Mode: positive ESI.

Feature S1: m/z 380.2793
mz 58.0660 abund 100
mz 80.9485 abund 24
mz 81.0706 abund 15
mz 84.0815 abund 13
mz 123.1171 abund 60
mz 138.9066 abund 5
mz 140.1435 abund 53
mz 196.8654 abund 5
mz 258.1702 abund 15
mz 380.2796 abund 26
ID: Ion formula C22H38NO4+; adduct and structure open. Estimated probability 0.92. Elutes at 67 s.
Assigned peaks: m/z 380.2796 precursor; m/z 258.1702 C13H24NO4+; m/z 140.1435 C9H18N+; m/z 84.0815 C5H10N+; m/z 81.0706 C6H9+; m/z 58.0660 C3H8N+

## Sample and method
Sample origin: Mus musculus
MS platform: Q Exactive Plus
Run details: treatment: imidacloprid; material: cells; strain: Neuro-2a
Dataset: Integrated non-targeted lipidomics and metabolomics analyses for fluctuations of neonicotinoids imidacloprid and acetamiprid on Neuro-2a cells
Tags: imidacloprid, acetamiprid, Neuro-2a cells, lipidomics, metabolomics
